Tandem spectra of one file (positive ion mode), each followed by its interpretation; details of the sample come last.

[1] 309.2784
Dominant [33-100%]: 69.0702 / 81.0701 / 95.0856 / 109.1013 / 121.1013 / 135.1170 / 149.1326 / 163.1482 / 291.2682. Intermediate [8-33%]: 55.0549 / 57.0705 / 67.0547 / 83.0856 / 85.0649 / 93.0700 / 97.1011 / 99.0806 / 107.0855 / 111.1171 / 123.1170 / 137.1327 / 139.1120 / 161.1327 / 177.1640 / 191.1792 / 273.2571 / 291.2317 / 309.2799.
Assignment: Composition C20H37O2+; not identified further. It comes off at 4.2 min.
Peak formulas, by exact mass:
  m/z 55.0549 C4H7+
  m/z 57.0705 C4H9+
  m/z 67.0547 C5H7+
  m/z 69.0702 C5H9+
  m/z 81.0701 C6H9+
  m/z 83.0856 C6H11+
  m/z 85.0649 C5H9O+
  m/z 93.0700 C7H9+
  m/z 95.0856 C7H11+
  m/z 97.1011 C7H13+
  m/z 99.0806 C6H11O+
  m/z 107.0855 C8H11+
  m/z 109.1013 C8H13+
  m/z 111.1171 C8H15+ (C12H22O2 lost)
  m/z 121.1013 C9H13+ (C11H24O2 lost)
  m/z 123.1170 C9H15+ (C11H22O2 lost)
  m/z 135.1170 C10H15+ (C10H22O2 lost)
  m/z 137.1327 C10H17+ (C10H20O2 lost)
  m/z 139.1120 C9H15O+ (C11H22O lost)
  m/z 149.1326 C11H17+ (C9H20O2 lost)
  m/z 161.1327 C12H17+ (C8H20O2 lost)
  m/z 163.1482 C12H19+ (C8H18O2 lost)
  m/z 177.1640 C13H21+ (C7H16O2 lost)
  m/z 191.1792 C14H23+ (C6H14O2 lost)
  m/z 273.2571 C20H33+ (2 H2O lost)
  m/z 291.2682 C20H35O+ (H2O lost)
  m/z 309.2799 precursor

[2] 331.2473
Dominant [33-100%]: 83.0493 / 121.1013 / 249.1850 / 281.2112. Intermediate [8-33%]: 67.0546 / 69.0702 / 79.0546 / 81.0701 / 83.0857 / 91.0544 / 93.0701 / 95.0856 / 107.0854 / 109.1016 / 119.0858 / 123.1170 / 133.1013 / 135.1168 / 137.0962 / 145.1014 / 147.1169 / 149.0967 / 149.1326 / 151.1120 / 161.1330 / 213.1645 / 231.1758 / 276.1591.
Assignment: Ion C18H35O5+, likely [M+H]+ of C18H34O5; structure open. Likely class: Fatty Acyls. It comes off at 4.2 min.
Peak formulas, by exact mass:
  m/z 67.0546 C5H7+
  m/z 69.0702 C5H9+
  m/z 79.0546 C6H7+
  m/z 81.0701 C6H9+
  m/z 83.0493 C5H7O+
  m/z 83.0857 C6H11+
  m/z 91.0544 C7H7+
  m/z 93.0701 C7H9+
  m/z 95.0856 C7H11+
  m/z 107.0854 C8H11+
  m/z 109.1016 C8H13+
  m/z 119.0858 C9H11+
  m/z 121.1013 C9H13+
  m/z 123.1170 C9H15+
  m/z 133.1013 C10H13+ (C8H22O5 lost)
  m/z 135.1168 C10H15+ (C8H20O5 lost)
  m/z 137.0962 C9H13O+ (C9H22O4 lost)
  m/z 145.1014 C11H13+ (C7H22O5 lost)
  m/z 147.1169 C11H15+ (C7H20O5 lost)
  m/z 149.0967 C10H13O+ (C8H22O4 lost)
  m/z 149.1326 C11H17+ (C7H18O5 lost)
  m/z 151.1120 C10H15O+ (C8H20O4 lost)
  m/z 161.1330 C12H17+ (C6H18O5 lost)
  m/z 213.1645 C16H21+ (C2H14O5 lost)
  m/z 231.1758 C16H23O+ (C2H12O4 lost)
  m/z 249.1850 C16H25O2+ (C2H10O3 lost)
  m/z 281.2112 C17H29O3+ (CH6O2 lost)

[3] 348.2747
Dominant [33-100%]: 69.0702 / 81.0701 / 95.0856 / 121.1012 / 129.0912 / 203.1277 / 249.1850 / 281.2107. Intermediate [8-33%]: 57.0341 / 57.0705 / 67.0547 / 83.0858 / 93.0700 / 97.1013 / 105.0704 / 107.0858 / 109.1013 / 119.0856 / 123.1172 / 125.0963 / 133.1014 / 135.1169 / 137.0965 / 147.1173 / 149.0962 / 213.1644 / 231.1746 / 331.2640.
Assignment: Ion C18H38NO5+, likely [M+NH4]+ of C18H34O5; structure open. It comes off at 4.2 min.
Peak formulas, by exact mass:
  m/z 57.0341 C3H5O+
  m/z 57.0705 C4H9+
  m/z 67.0547 C5H7+
  m/z 69.0702 C5H9+
  m/z 81.0701 C6H9+
  m/z 83.0858 C6H11+
  m/z 93.0700 C7H9+
  m/z 95.0856 C7H11+
  m/z 97.1013 C7H13+
  m/z 105.0704 C8H9+
  m/z 107.0858 C8H11+
  m/z 109.1013 C8H13+
  m/z 119.0856 C9H11+
  m/z 121.1012 C9H13+
  m/z 123.1172 C9H15+
  m/z 125.0963 C8H13O+
  m/z 129.0912 C7H13O2+
  m/z 133.1014 C10H13+
  m/z 135.1169 C10H15+
  m/z 137.0965 C9H13O+
  m/z 147.1173 C11H15+
  m/z 149.0962 C10H13O+ (C8H25NO4 lost)
  m/z 203.1277 C10H19O4+ (C8H19NO lost)
  m/z 231.1746 C16H23O+ (C2H15NO4 lost)
  m/z 249.1850 C16H25O2+ (C2H13NO3 lost)
  m/z 281.2107 C17H29O3+ (CH9NO2 lost)

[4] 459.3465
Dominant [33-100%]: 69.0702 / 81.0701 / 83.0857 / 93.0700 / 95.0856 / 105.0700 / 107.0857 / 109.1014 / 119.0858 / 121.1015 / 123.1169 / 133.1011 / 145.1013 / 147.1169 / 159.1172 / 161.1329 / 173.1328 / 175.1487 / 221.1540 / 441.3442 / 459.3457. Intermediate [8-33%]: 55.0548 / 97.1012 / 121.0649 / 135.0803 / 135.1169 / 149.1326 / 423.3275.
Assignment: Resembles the [M+H]+ spectrum of Ergosterol peroxide (CC(C)C(C)C=CC(C)C1CCC2C1(C)CCC1C23C=CC2(CC(O)CCC12C)OO3, m/z 429.3363); the precursor differs by +CH2O. Formula C29H46O4, [M+H]+. The link is tentative. It comes off at 4.3 min.
Peak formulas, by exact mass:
  m/z 55.0548 C4H7+
  m/z 69.0702 C5H9+
  m/z 81.0701 C6H9+
  m/z 83.0857 C6H11+
  m/z 93.0700 C7H9+
  m/z 95.0856 C7H11+
  m/z 97.1012 C7H13+
  m/z 105.0700 C8H9+
  m/z 107.0857 C8H11+
  m/z 109.1014 C8H13+
  m/z 119.0858 C9H11+
  m/z 121.0649 C8H9O+
  m/z 121.1015 C9H13+
  m/z 123.1169 C9H15+
  m/z 133.1011 C10H13+
  m/z 135.0803 C9H11O+
  m/z 135.1169 C10H15+
  m/z 145.1013 C11H13+
  m/z 147.1169 C11H15+
  m/z 149.1326 C11H17+
  m/z 159.1172 C12H15+
  m/z 161.1329 C12H17+
  m/z 173.1328 C13H17+
  m/z 175.1487 C13H19+
  m/z 423.3275 C29H43O2+ (2 H2O lost)
  m/z 459.3457 precursor

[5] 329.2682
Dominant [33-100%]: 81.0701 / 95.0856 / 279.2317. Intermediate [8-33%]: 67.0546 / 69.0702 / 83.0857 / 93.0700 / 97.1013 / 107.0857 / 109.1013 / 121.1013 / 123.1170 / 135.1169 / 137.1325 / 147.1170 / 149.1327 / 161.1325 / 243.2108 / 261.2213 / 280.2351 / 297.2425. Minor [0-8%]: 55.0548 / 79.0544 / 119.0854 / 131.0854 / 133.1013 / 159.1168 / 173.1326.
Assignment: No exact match. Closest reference: FA 18:1;O methyl ester ([M+H-H2O]+ 295.2632), shifted by +34.0055 (+H2O2). That gives C19H37O4+. Probably two hydroxyls across a double bond; the site is not known. The formula is firmer than the structure. It comes off at 4.3 min.
Peak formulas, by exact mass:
  m/z 55.0548 C4H7+
  m/z 67.0546 C5H7+
  m/z 69.0702 C5H9+
  m/z 79.0544 C6H7+
  m/z 81.0701 C6H9+
  m/z 83.0857 C6H11+
  m/z 93.0700 C7H9+
  m/z 95.0856 C7H11+
  m/z 97.1013 C7H13+
  m/z 107.0857 C8H11+
  m/z 109.1013 C8H13+
  m/z 119.0854 C9H11+
  m/z 121.1013 C9H13+
  m/z 123.1170 C9H15+
  m/z 133.1013 C10H13+ (C9H24O4 lost)
  m/z 135.1169 C10H15+ (C9H22O4 lost)
  m/z 137.1325 C10H17+ (C9H20O4 lost)
  m/z 147.1170 C11H15+ (C8H22O4 lost)
  m/z 149.1327 C11H17+ (C8H20O4 lost)
  m/z 161.1325 C12H17+ (C7H20O4 lost)
  m/z 279.2317 C18H31O2+ (CH6O2 lost)
  m/z 297.2425 C18H33O3+ (CH4O lost)

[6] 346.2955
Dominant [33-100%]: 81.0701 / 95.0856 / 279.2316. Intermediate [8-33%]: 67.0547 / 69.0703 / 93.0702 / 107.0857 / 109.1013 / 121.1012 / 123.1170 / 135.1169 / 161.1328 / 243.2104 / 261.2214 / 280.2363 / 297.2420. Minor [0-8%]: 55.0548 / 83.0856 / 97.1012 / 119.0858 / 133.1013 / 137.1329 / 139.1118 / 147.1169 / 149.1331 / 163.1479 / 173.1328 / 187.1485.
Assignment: Ion C19H40NO4+, likely [M+NH4]+ of C19H36O4; structure open. It comes off at 4.3 min.
Peak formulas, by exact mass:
  m/z 55.0548 C4H7+
  m/z 67.0547 C5H7+
  m/z 69.0703 C5H9+
  m/z 81.0701 C6H9+
  m/z 83.0856 C6H11+
  m/z 93.0702 C7H9+
  m/z 95.0856 C7H11+
  m/z 97.1012 C7H13+
  m/z 107.0857 C8H11+
  m/z 109.1013 C8H13+
  m/z 119.0858 C9H11+
  m/z 121.1012 C9H13+
  m/z 123.1170 C9H15+
  m/z 133.1013 C10H13+
  m/z 135.1169 C10H15+
  m/z 137.1329 C10H17+
  m/z 139.1118 C9H15O+
  m/z 147.1169 C11H15+ (C8H25NO4 lost)
  m/z 149.1331 C11H17+ (C8H23NO4 lost)
  m/z 161.1328 C12H17+ (C7H23NO4 lost)
  m/z 163.1479 C12H19+ (C7H21NO4 lost)
  m/z 173.1328 C13H17+ (C6H23NO4 lost)
  m/z 187.1485 C14H19+ (C5H21NO4 lost)
  m/z 243.2104 C18H27+ (CH13NO4 lost)
  m/z 261.2214 C18H29O+ (CH11NO3 lost)
  m/z 279.2316 C18H31O2+ (CH9NO2 lost)
  m/z 297.2420 C18H33O3+ (CH7NO lost)

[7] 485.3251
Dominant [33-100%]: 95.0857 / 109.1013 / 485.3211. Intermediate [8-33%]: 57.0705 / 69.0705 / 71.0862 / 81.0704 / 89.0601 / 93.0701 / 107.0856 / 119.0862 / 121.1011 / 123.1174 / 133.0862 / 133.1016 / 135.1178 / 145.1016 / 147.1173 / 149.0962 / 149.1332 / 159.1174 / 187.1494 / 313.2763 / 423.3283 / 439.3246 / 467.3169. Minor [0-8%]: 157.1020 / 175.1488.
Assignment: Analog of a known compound (CC1(C(=O)O)CCC2(C)CCC3(C)C(=C2C1)CC(=O)C1C2(C)CCC(=O)C(C)(C)C2CCC13C); mass difference +15.9949, +O. Formula C30H44O5, [M+H]+. The link is tentative. It comes off at 4.4 min.
Peak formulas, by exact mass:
  m/z 69.0705 C5H9+
  m/z 81.0704 C6H9+
  m/z 93.0701 C7H9+
  m/z 95.0857 C7H11+
  m/z 107.0856 C8H11+
  m/z 109.1013 C8H13+
  m/z 119.0862 C9H11+
  m/z 121.1011 C9H13+
  m/z 123.1174 C9H15+
  m/z 133.1016 C10H13+
  m/z 135.1178 C10H15+
  m/z 145.1016 C11H13+
  m/z 147.1173 C11H15+
  m/z 149.0962 C10H13O+
  m/z 149.1332 C11H17+
  m/z 157.1020 C12H13+
  m/z 159.1174 C12H15+
  m/z 175.1488 C13H19+
  m/z 187.1494 C14H19+
  m/z 423.3283 C29H43O2+ (CH2O3 lost)
  m/z 467.3169 C30H43O4+ (H2O lost)
  m/z 485.3211 precursor

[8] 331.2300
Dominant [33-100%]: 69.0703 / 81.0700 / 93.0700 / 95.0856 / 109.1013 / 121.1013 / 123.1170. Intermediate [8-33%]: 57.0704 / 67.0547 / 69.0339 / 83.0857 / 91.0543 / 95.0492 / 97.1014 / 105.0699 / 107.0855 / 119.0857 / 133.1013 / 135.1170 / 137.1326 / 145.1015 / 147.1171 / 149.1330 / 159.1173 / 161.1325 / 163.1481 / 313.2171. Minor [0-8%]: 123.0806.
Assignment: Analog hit: FA 18:1;O2 | [M+H]+ | delta +15.9772 | +S -O. Ion C18H35O3S+, neutral C18H34O3S. The link is tentative. It comes off at 4.4 min.
Peak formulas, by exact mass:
  m/z 57.0704 C4H9+
  m/z 67.0547 C5H7+
  m/z 69.0339 C4H5O+
  m/z 69.0703 C5H9+
  m/z 81.0700 C6H9+
  m/z 83.0857 C6H11+
  m/z 91.0543 C7H7+
  m/z 93.0700 C7H9+
  m/z 95.0856 C7H11+
  m/z 97.1014 C7H13+
  m/z 105.0699 C8H9+
  m/z 107.0855 C8H11+
  m/z 109.1013 C8H13+
  m/z 119.0857 C9H11+
  m/z 121.1013 C9H13+
  m/z 123.1170 C9H15+
  m/z 135.1170 C10H15+ (C8H20O3S lost)
  m/z 137.1326 C10H17+ (C8H18O3S lost)
  m/z 145.1015 C11H13+ (C7H22O3S lost)
  m/z 147.1171 C11H15+ (C7H20O3S lost)
  m/z 149.1330 C11H17+ (C7H18O3S lost)
  m/z 159.1173 C12H15+ (C6H20O3S lost)

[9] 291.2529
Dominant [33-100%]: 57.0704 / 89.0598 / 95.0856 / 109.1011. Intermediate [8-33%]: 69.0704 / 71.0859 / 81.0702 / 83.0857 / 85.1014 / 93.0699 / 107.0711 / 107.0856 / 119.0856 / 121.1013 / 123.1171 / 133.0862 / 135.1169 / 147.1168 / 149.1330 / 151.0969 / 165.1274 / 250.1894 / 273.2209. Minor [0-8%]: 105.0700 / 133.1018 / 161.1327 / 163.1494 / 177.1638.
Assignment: Ion C16H35O4+, likely [M+H]+ of C16H34O4; structure open. It comes off at 4.4 min.
Structure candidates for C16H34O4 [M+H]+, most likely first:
  2-[2-(2-decoxyethoxy)ethoxy]ethanol, CCCCCCCCCCOCCOCCOCCO (28%)
  other (72%)
Peak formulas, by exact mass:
  m/z 57.0704 C4H9+
  m/z 69.0704 C5H9+
  m/z 71.0859 C5H11+
  m/z 81.0702 C6H9+
  m/z 83.0857 C6H11+
  m/z 85.1014 C6H13+
  m/z 93.0699 C7H9+ (C9H26O4 lost)
  m/z 95.0856 C7H11+ (C9H24O4 lost)
  m/z 105.0700 C8H9+ (C8H26O4 lost)
  m/z 107.0711 C4H11O3+ (C12H24O lost)
  m/z 107.0856 C8H11+ (C8H24O4 lost)
  m/z 109.1011 C8H13+ (C8H22O4 lost)
  m/z 119.0856 C9H11+ (C7H24O4 lost)
  m/z 121.1013 C9H13+ (C7H22O4 lost)
  m/z 123.1171 C9H15+ (C7H20O4 lost)
  m/z 133.1018 C10H13+ (C6H22O4 lost)
  m/z 135.1169 C10H15+ (C6H20O4 lost)
  m/z 147.1168 C11H15+ (C5H20O4 lost)
  m/z 149.1330 C11H17+ (C5H18O4 lost)
  m/z 151.0969 C6H15O4+ (C10H20 lost)
  m/z 177.1638 C13H21+ (C3H14O4 lost)

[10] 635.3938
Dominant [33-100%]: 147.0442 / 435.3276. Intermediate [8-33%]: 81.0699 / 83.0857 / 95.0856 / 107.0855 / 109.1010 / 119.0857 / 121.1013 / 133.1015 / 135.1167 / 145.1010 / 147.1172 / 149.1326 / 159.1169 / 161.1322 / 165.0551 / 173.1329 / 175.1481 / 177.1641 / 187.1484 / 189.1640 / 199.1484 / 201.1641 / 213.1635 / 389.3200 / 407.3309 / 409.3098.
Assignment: Ion C39H55O7+, likely [M+H]+ of C39H54O7; structure open. It comes off at 4.5 min.
Peak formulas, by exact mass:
  m/z 81.0699 C6H9+
  m/z 83.0857 C6H11+
  m/z 95.0856 C7H11+
  m/z 107.0855 C8H11+
  m/z 109.1010 C8H13+
  m/z 119.0857 C9H11+
  m/z 121.1013 C9H13+
  m/z 133.1015 C10H13+
  m/z 135.1167 C10H15+
  m/z 145.1010 C11H13+
  m/z 147.0442 C9H7O2+
  m/z 147.1172 C11H15+
  m/z 149.1326 C11H17+
  m/z 159.1169 C12H15+
  m/z 161.1322 C12H17+
  m/z 165.0551 C9H9O3+
  m/z 173.1329 C13H17+
  m/z 175.1481 C13H19+
  m/z 177.1641 C13H21+
  m/z 187.1484 C14H19+
  m/z 189.1640 C14H21+
  m/z 199.1484 C15H19+
  m/z 201.1641 C15H21+
  m/z 213.1635 C16H21+
  m/z 389.3200 C29H41+
  m/z 407.3309 C29H43O+
  m/z 409.3098 C28H41O2+
  m/z 435.3276 C30H43O2+

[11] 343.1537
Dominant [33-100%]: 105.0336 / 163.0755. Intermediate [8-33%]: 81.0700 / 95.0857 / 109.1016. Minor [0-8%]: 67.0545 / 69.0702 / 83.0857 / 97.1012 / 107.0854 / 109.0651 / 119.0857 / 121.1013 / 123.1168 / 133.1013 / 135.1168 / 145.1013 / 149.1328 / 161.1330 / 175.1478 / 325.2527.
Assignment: Composition C20H23O5+; not identified further. Likely class: Benzene and substituted derivatives. It comes off at 4.6 min.
Structure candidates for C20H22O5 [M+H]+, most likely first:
  Di(propylene glycol) dibenzoate, CC(COCC(C)OC(=O)c1ccccc1)OC(=O)c1ccccc1 (30%)
  2-(2-benzoyloxypropoxy)propyl benzoate, CC(COC(=O)c1ccccc1)OCC(C)OC(=O)c1ccccc1 (22%)
  3-(3-benzoyloxypropoxy)propyl benzoate, O=C(OCCCOCCCOC(=O)c1ccccc1)c1ccccc1 (12%)
  2-(1-benzoyloxypropan-2-yloxy)propyl benzoate, CC(COC(=O)c1ccccc1)OC(C)COC(=O)c1ccccc1 (6%)
  other (30%)
Peak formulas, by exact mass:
  m/z 67.0545 C5H7+
  m/z 69.0702 C5H9+
  m/z 81.0700 C6H9+
  m/z 83.0857 C6H11+
  m/z 95.0857 C7H11+
  m/z 97.1012 C7H13+
  m/z 105.0336 C7H5O+
  m/z 107.0854 C8H11+
  m/z 109.1016 C8H13+
  m/z 119.0857 C9H11+
  m/z 121.1013 C9H13+
  m/z 123.1168 C9H15+
  m/z 133.1013 C10H13+
  m/z 135.1168 C10H15+
  m/z 149.1328 C11H17+ (C9H6O5 lost)
  m/z 163.0755 C10H11O2+ (C10H12O3 lost)

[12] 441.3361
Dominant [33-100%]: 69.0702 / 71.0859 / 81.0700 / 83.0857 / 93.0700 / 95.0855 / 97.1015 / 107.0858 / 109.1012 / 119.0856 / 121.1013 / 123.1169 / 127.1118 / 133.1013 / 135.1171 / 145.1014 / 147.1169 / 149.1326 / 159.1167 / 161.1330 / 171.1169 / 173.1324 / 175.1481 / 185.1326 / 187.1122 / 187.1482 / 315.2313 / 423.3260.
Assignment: Composition C29H45O3+; not identified further. It comes off at 4.6 min.
Peak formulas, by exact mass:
  m/z 69.0702 C5H9+
  m/z 71.0859 C5H11+
  m/z 81.0700 C6H9+
  m/z 83.0857 C6H11+
  m/z 93.0700 C7H9+
  m/z 95.0855 C7H11+
  m/z 97.1015 C7H13+
  m/z 107.0858 C8H11+
  m/z 109.1012 C8H13+
  m/z 119.0856 C9H11+
  m/z 121.1013 C9H13+
  m/z 123.1169 C9H15+
  m/z 127.1118 C8H15O+
  m/z 133.1013 C10H13+
  m/z 135.1171 C10H15+
  m/z 145.1014 C11H13+
  m/z 147.1169 C11H15+
  m/z 149.1326 C11H17+
  m/z 159.1167 C12H15+
  m/z 161.1330 C12H17+
  m/z 171.1169 C13H15+
  m/z 173.1324 C13H17+
  m/z 175.1481 C13H19+
  m/z 185.1326 C14H17+
  m/z 187.1122 C13H15O+
  m/z 187.1482 C14H19+
  m/z 315.2313 C21H31O2+ (C8H14O lost)
  m/z 423.3260 C29H43O2+ (H2O lost)

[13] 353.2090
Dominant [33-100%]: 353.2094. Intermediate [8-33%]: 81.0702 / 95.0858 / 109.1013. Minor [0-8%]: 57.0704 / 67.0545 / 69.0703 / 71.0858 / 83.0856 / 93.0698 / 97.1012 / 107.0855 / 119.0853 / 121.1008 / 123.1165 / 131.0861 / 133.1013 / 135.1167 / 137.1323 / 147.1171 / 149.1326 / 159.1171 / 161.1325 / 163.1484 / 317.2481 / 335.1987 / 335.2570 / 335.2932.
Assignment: Composition C21H30NaO3+; not identified further. Another ion of the same compound would help confirm this. It comes off at 4.6 min.
Peak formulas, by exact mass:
  m/z 57.0704 C4H9+
  m/z 67.0545 C5H7+
  m/z 69.0703 C5H9+
  m/z 71.0858 C5H11+
  m/z 81.0702 C6H9+
  m/z 83.0856 C6H11+
  m/z 93.0698 C7H9+
  m/z 95.0858 C7H11+
  m/z 97.1012 C7H13+
  m/z 107.0855 C8H11+
  m/z 109.1013 C8H13+
  m/z 119.0853 C9H11+
  m/z 121.1008 C9H13+
  m/z 123.1165 C9H15+
  m/z 131.0861 C10H11+
  m/z 133.1013 C10H13+
  m/z 135.1167 C10H15+
  m/z 137.1323 C10H17+
  m/z 147.1171 C11H15+
  m/z 149.1326 C11H17+
  m/z 159.1171 C12H15+ (C9H15NaO3 lost)
  m/z 161.1325 C12H17+ (C9H13NaO3 lost)
  m/z 163.1484 C12H19+ (C9H11NaO3 lost)
  m/z 335.1987 C21H28NaO2+ (H2O lost)
  m/z 353.2094 precursor

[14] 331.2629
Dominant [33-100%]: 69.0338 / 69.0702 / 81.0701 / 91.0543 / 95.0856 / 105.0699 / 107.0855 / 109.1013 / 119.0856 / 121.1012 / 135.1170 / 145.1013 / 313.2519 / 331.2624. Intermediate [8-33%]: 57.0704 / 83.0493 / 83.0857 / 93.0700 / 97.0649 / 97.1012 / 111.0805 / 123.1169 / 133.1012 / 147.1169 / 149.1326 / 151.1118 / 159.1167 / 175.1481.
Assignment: Composition C22H35O2+; not identified further. Likely class: Fatty Acyls. It comes off at 4.8 min.
Peak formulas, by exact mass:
  m/z 57.0704 C4H9+
  m/z 69.0338 C4H5O+
  m/z 69.0702 C5H9+
  m/z 81.0701 C6H9+
  m/z 83.0493 C5H7O+
  m/z 83.0857 C6H11+
  m/z 91.0543 C7H7+
  m/z 93.0700 C7H9+
  m/z 95.0856 C7H11+
  m/z 97.0649 C6H9O+
  m/z 97.1012 C7H13+
  m/z 105.0699 C8H9+
  m/z 107.0855 C8H11+
  m/z 109.1013 C8H13+
  m/z 111.0805 C7H11O+
  m/z 119.0856 C9H11+
  m/z 121.1012 C9H13+
  m/z 123.1169 C9H15+
  m/z 133.1012 C10H13+ (C12H22O2 lost)
  m/z 135.1170 C10H15+ (C12H20O2 lost)
  m/z 145.1013 C11H13+ (C11H22O2 lost)
  m/z 147.1169 C11H15+ (C11H20O2 lost)
  m/z 149.1326 C11H17+ (C11H18O2 lost)
  m/z 151.1118 C10H15O+ (C12H20O lost)
  m/z 159.1167 C12H15+ (C10H20O2 lost)
  m/z 175.1481 C13H19+ (C9H16O2 lost)
  m/z 313.2519 C22H33O+ (H2O lost)
  m/z 331.2624 precursor

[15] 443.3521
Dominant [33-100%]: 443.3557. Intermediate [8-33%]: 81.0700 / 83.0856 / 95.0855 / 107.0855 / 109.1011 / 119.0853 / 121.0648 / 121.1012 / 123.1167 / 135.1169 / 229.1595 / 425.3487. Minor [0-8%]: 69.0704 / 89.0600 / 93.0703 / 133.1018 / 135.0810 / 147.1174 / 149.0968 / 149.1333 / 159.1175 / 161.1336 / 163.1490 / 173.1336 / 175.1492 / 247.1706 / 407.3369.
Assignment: Level 3: related to the [M+H]+ ion of Ergosterol peroxide, CC(C)C(C)C=CC(C)C1CCC2C1(C)CCC1C23C=CC2(CC(O)CCC12C)OO3, with +CH2 (+14.0157 Da). So [M+H]+ of C29H46O3. Probably one more CH2 (methylated form or homolog); the site is not known. The scaffold is a hypothesis. It comes off at 4.8 min.
Peak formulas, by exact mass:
  m/z 69.0704 C5H9+
  m/z 81.0700 C6H9+
  m/z 83.0856 C6H11+
  m/z 93.0703 C7H9+
  m/z 95.0855 C7H11+
  m/z 107.0855 C8H11+
  m/z 109.1011 C8H13+
  m/z 119.0853 C9H11+
  m/z 121.0648 C8H9O+
  m/z 121.1012 C9H13+
  m/z 123.1167 C9H15+
  m/z 133.1018 C10H13+
  m/z 135.0810 C9H11O+
  m/z 135.1169 C10H15+
  m/z 147.1174 C11H15+
  m/z 149.0968 C10H13O+
  m/z 149.1333 C11H17+
  m/z 159.1175 C12H15+
  m/z 161.1336 C12H17+
  m/z 163.1490 C12H19+
  m/z 173.1336 C13H17+
  m/z 175.1492 C13H19+
  m/z 229.1595 C16H21O+
  m/z 443.3557 precursor

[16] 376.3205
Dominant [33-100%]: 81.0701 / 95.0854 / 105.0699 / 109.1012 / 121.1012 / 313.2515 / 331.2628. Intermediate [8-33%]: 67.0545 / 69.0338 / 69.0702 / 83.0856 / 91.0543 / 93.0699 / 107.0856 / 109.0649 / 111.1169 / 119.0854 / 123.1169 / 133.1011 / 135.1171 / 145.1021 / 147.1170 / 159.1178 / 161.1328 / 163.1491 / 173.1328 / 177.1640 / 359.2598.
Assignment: Best ion formula, uncertain: C24H42NO2+. It comes off at 4.8 min.
Peak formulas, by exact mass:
  m/z 67.0545 C5H7+
  m/z 69.0338 C4H5O+
  m/z 69.0702 C5H9+
  m/z 81.0701 C6H9+
  m/z 83.0856 C6H11+
  m/z 91.0543 C7H7+
  m/z 93.0699 C7H9+
  m/z 95.0854 C7H11+
  m/z 105.0699 C8H9+
  m/z 107.0856 C8H11+
  m/z 109.0649 C7H9O+
  m/z 109.1012 C8H13+
  m/z 111.1169 C8H15+
  m/z 119.0854 C9H11+
  m/z 121.1012 C9H13+
  m/z 123.1169 C9H15+
  m/z 133.1011 C10H13+
  m/z 135.1171 C10H15+
  m/z 145.1021 C11H13+
  m/z 147.1170 C11H15+
  m/z 159.1178 C12H15+
  m/z 161.1328 C12H17+
  m/z 163.1491 C12H19+
  m/z 173.1328 C13H17+
  m/z 177.1640 C13H21+ (C11H21NO2 lost)
  m/z 313.2515 C22H33O+ (C2H9NO lost)
  m/z 331.2628 C22H35O2+ (C2H7N lost)

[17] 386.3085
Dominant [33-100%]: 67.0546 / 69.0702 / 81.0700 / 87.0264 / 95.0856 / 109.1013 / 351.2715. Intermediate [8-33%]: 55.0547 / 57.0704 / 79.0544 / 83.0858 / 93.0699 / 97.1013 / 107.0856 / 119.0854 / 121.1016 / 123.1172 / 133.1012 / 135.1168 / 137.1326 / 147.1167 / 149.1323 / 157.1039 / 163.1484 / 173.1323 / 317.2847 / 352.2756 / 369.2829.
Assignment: C22H44NO2S+ fits the precursor and fragments; [M+H]+ of C22H43NO2S. Structure not assigned. It comes off at 4.8 min.
Peak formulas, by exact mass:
  m/z 55.0547 C4H7+
  m/z 57.0704 C4H9+
  m/z 67.0546 C5H7+
  m/z 69.0702 C5H9+
  m/z 79.0544 C6H7+
  m/z 81.0700 C6H9+
  m/z 83.0858 C6H11+
  m/z 87.0264 C4H7S+
  m/z 93.0699 C7H9+
  m/z 95.0856 C7H11+
  m/z 97.1013 C7H13+
  m/z 107.0856 C8H11+
  m/z 109.1013 C8H13+
  m/z 119.0854 C9H11+
  m/z 121.1016 C9H13+
  m/z 123.1172 C9H15+
  m/z 133.1012 C10H13+
  m/z 135.1168 C10H15+
  m/z 137.1326 C10H17+
  m/z 147.1167 C11H15+
  m/z 149.1323 C11H17+
  m/z 157.1039 C9H17S+
  m/z 163.1484 C12H19+
  m/z 173.1323 C13H17+
  m/z 317.2847 C22H37O+ (H7NOS lost)
  m/z 351.2715 C22H39OS+ (H2O + NH3 lost)
  m/z 369.2829 C22H41O2S+ (NH3 lost)

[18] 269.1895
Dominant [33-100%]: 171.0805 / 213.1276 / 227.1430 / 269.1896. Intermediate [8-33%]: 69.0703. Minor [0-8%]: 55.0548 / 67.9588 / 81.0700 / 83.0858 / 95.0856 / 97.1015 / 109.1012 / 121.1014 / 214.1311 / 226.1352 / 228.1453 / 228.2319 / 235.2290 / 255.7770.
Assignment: Composition C19H25O+; not identified further. It comes off at 4.9 min.
Peak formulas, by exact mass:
  m/z 69.0703 C5H9+
  m/z 95.0856 C7H11+ (C12H14O lost)
  m/z 97.1015 C7H13+ (C12H12O lost)
  m/z 109.1012 C8H13+ (C11H12O lost)
  m/z 121.1014 C9H13+ (C10H12O lost)
  m/z 171.0805 C12H11O+ (C7H14 lost)
  m/z 213.1276 C15H17O+ (C4H8 lost)
  m/z 227.1430 C16H19O+ (C3H6 lost)
  m/z 269.1896 precursor

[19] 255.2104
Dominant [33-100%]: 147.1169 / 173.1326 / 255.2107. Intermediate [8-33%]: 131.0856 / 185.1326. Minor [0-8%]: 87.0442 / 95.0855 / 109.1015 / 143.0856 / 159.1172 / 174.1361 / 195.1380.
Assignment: Composition C19H27+; not identified further. It comes off at 4.9 min.
Structure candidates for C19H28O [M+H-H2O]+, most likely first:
  18-Norabieta-8,11,13-trien-4-ol, CC(C)c1ccc2c(c1)CCC1C(C)(O)CCCC21C (10%)
  other (90%)
Peak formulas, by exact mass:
  m/z 95.0855 C7H11+ (C12H16 lost)
  m/z 131.0856 C10H11+ (C9H16 lost)
  m/z 143.0856 C11H11+ (C8H16 lost)
  m/z 147.1169 C11H15+ (C8H12 lost)
  m/z 159.1172 C12H15+ (C7H12 lost)
  m/z 173.1326 C13H17+ (C6H10 lost)
  m/z 185.1326 C14H17+ (C5H10 lost)
  m/z 255.2107 precursor

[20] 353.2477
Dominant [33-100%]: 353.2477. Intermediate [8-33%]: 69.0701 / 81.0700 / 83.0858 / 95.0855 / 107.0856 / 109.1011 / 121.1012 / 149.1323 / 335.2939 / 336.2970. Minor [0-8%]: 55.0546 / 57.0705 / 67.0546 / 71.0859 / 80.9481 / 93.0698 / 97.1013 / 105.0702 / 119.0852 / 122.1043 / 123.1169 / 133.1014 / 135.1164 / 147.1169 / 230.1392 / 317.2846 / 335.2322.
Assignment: Composition C24H33O2+; not identified further. It comes off at 5.0 min.
Peak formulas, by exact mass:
  m/z 55.0546 C4H7+
  m/z 57.0705 C4H9+
  m/z 67.0546 C5H7+
  m/z 69.0701 C5H9+
  m/z 71.0859 C5H11+
  m/z 81.0700 C6H9+
  m/z 83.0858 C6H11+
  m/z 93.0698 C7H9+
  m/z 95.0855 C7H11+
  m/z 97.1013 C7H13+
  m/z 105.0702 C8H9+
  m/z 107.0856 C8H11+
  m/z 109.1011 C8H13+
  m/z 119.0852 C9H11+
  m/z 121.1012 C9H13+
  m/z 123.1169 C9H15+
  m/z 133.1014 C10H13+
  m/z 135.1164 C10H15+
  m/z 147.1169 C11H15+
  m/z 149.1323 C11H17+
  m/z 353.2477 precursor

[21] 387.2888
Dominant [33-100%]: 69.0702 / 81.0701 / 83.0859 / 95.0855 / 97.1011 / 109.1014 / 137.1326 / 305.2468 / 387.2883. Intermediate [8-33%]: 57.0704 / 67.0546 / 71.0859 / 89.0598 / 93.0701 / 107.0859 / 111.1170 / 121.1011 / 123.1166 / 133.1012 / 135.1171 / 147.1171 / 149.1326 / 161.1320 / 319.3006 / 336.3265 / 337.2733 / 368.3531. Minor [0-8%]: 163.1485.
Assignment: Composition C25H39O3+; not identified further. It comes off at 5.1 min.
Peak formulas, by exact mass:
  m/z 57.0704 C4H9+
  m/z 67.0546 C5H7+
  m/z 69.0702 C5H9+
  m/z 71.0859 C5H11+
  m/z 81.0701 C6H9+
  m/z 83.0859 C6H11+
  m/z 93.0701 C7H9+
  m/z 95.0855 C7H11+
  m/z 97.1011 C7H13+
  m/z 107.0859 C8H11+
  m/z 109.1014 C8H13+
  m/z 111.1170 C8H15+
  m/z 121.1011 C9H13+
  m/z 123.1166 C9H15+
  m/z 133.1012 C10H13+
  m/z 135.1171 C10H15+
  m/z 137.1326 C10H17+
  m/z 147.1171 C11H15+
  m/z 149.1326 C11H17+
  m/z 161.1320 C12H17+
  m/z 163.1485 C12H19+
  m/z 305.2468 C20H33O2+ (C5H6O lost)
  m/z 337.2733 C21H37O3+ (C4H2 lost)
  m/z 387.2883 precursor

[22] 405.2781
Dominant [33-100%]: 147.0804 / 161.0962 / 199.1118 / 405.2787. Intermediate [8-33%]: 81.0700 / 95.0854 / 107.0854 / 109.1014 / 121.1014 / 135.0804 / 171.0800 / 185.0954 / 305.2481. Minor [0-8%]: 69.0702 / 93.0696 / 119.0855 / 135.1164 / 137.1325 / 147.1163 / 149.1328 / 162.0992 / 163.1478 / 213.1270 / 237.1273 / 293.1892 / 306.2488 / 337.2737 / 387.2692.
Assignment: Best ion formula, uncertain: C28H37O2+. It comes off at 5.1 min.
Peak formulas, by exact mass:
  m/z 69.0702 C5H9+
  m/z 81.0700 C6H9+
  m/z 93.0696 C7H9+
  m/z 95.0854 C7H11+
  m/z 107.0854 C8H11+
  m/z 109.1014 C8H13+
  m/z 119.0855 C9H11+
  m/z 121.1014 C9H13+
  m/z 135.0804 C9H11O+
  m/z 135.1164 C10H15+
  m/z 137.1325 C10H17+
  m/z 147.0804 C10H11O+
  m/z 147.1163 C11H15+
  m/z 149.1328 C11H17+
  m/z 161.0962 C11H13O+
  m/z 163.1478 C12H19+
  m/z 171.0800 C12H11O+
  m/z 185.0954 C13H13O+
  m/z 199.1118 C14H15O+
  m/z 213.1270 C15H17O+ (C13H20O lost)
  m/z 237.1273 C17H17O+ (C11H20O lost)
  m/z 293.1892 C21H25O+ (C7H12O lost)
  m/z 305.2481 C20H33O2+ (C8H4 lost)
  m/z 387.2692 C28H35O+ (H2O lost)
  m/z 405.2787 precursor

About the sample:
Source given for the study: environmental samples
Instrument: Q Exactive
Preparation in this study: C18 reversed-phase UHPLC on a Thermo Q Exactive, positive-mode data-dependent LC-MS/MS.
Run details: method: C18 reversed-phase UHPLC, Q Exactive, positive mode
Data set: EMP 500 Metabolomics
